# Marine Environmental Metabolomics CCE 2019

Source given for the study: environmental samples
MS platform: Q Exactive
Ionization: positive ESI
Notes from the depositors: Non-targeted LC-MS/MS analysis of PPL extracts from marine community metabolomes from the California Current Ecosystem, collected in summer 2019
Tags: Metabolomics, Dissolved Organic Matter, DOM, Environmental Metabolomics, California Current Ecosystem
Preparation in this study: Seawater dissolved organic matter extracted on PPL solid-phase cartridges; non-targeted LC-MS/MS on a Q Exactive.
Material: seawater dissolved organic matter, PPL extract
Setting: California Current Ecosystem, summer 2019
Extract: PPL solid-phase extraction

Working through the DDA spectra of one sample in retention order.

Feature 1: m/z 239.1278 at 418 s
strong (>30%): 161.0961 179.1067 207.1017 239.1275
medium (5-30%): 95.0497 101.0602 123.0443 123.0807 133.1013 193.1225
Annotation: Main product ions: 207.1017 C12H15O3+, 193.1225 C12H17O2+, 179.1067 C11H15O2+, 161.0961 C11H13O+, 123.0807 C8H11O+, 123.0443 C7H7O2+. C13H19O4+; most likely C13H18O4 as [M+H]+. No structure assigned. (p = 0.87)

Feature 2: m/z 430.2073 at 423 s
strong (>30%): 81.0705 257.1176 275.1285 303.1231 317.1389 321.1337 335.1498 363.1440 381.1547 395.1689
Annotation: Peaks explained: 381.1547 C19H25O8+, 363.1440 C19H23O7+, 335.1498 C18H23O6+, 317.1389 C18H21O5+, 303.1231 C17H19O5+, 81.0705 C6H9+. C20H32NO9+; most likely C20H28O9 as [M+NH4]+. No structure assigned. (p = 0.95)

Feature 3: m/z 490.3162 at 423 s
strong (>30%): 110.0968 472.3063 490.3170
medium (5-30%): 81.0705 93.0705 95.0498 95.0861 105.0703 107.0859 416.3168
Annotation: The ion is C28H44NO6+. (p = 0.97)

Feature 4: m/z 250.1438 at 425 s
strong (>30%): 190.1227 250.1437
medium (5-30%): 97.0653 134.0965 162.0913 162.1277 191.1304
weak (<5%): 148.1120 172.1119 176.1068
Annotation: The ion is C14H20NO3+. (p = 1.00)

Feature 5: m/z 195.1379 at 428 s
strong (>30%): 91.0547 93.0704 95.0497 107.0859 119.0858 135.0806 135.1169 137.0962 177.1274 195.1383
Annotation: Assigned ions: 137.0962 C9H13O+, 135.1169 C10H15+, 119.0858 C9H11+, 95.0497 C6H7O+. The ion is C12H19O2+. (p = 1.00)

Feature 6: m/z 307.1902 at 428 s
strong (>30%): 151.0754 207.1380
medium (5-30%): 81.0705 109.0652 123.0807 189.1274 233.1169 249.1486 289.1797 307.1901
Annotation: The ion is C18H27O4+. (p = 1.00)

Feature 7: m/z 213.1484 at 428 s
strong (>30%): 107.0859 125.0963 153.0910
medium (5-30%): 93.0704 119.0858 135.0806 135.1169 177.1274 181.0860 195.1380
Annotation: C12H21O3+; most likely C12H20O3 as [M+H]+. No structure assigned. (p = 0.81)

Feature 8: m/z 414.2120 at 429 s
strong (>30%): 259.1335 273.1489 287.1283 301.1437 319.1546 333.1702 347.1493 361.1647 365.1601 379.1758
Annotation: Fragments: 379.1758 C20H27O7+, 365.1601 C19H25O7+, 319.1546 C18H23O5+. C20H32NO8+; most likely C20H28O8 as [M+NH4]+. No structure assigned. (p = 0.99)

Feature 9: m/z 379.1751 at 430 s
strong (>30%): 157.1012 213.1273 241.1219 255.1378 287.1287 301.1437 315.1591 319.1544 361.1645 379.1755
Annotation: C20H27O7+; most likely C20H26O7 as [M+H]+. No structure assigned. (p = 0.90)

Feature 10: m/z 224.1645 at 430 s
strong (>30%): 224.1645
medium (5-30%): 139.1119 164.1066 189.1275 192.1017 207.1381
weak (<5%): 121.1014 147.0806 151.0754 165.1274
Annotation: Main product ions: 207.1381 C13H19O2+, 189.1275 C13H17O+, 164.1066 C10H14NO+, 151.0754 C9H11O2+, 147.0806 C10H11O+, 139.1119 C9H15O+. The ion is C13H22NO2+. (p = 1.00)

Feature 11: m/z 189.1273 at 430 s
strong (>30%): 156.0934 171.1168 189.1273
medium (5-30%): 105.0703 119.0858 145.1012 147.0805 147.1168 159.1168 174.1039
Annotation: The ion is C13H17O+. (p = 1.00) Co-elutes with 6, which gives this ion as a fragment: possibly formed in the source.

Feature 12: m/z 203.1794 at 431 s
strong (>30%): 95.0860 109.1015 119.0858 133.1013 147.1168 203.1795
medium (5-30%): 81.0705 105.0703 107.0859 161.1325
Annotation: The ion is C15H23+. (p = 1.00)

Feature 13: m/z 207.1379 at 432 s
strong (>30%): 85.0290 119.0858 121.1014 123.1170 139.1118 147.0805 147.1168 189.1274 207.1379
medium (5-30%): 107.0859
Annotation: Assigned ions: 189.1274 C13H17O+, 147.1168 C11H15+, 123.1170 C9H15+, 85.0290 C4H5O2+. The ion is C13H19O2+. (p = 1.00) May be an in-source fragment of 10.

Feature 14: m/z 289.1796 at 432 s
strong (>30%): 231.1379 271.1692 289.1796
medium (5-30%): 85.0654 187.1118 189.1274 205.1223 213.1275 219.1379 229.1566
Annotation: The ion is C18H25O3+. (p = 1.00)

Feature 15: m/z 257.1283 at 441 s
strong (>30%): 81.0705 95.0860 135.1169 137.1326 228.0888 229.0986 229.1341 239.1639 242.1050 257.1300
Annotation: The ion is C15H17N2O2+. (p = 0.98)

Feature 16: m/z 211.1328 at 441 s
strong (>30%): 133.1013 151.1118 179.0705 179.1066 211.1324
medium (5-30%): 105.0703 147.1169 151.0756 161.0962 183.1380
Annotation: The ion is C12H19O3+. (p = 1.00)

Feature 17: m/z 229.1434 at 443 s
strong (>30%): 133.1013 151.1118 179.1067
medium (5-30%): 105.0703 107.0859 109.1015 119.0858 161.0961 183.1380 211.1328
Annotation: Fragments: 211.1328 C12H19O3+, 179.1067 C11H15O2+, 161.0961 C11H13O+, 151.1118 C10H15O+, 109.1015 C8H13+, 105.0703 C8H9+. C12H21O4+; most likely C12H20O4 as [M+H]+. No structure assigned. (p = 0.99)

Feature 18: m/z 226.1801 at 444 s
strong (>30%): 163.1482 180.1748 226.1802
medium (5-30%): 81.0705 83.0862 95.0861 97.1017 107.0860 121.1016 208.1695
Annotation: Assigned ions: 180.1748 C12H22N+, 163.1482 C12H19+, 81.0705 C6H9+. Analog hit: Brassylic acid | O=C(O)CCCCCCCCCCCC(=O)O | [M+H-H2O]+ | delta -0.9840 | +HN -O. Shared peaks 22, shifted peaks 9. Ion formula C13H24NO2+. Likely change: O replaced by NH (such as acid to amide). The scaffold is a hypothesis.

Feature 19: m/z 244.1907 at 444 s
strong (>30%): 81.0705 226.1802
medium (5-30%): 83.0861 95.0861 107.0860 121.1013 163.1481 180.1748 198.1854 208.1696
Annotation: C13H26NO3+; most likely C13H25NO3 as [M+H]+. No structure assigned. Class: Fatty Acyls. (p = 0.95).
Possible structures for C13H25NO3 [M+H]+ (probability): 0.21 13-amino-13-oxotridecanoic acid, NC(=O)CCCCCCCCCCCC(=O)O (in silico) | 0.79 none of these

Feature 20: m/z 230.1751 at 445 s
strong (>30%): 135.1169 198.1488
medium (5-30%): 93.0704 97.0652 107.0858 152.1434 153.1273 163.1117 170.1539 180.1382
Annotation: C12H24NO3+; most likely C12H23NO3 as [M+H]+. No structure assigned. (p = 1.00)
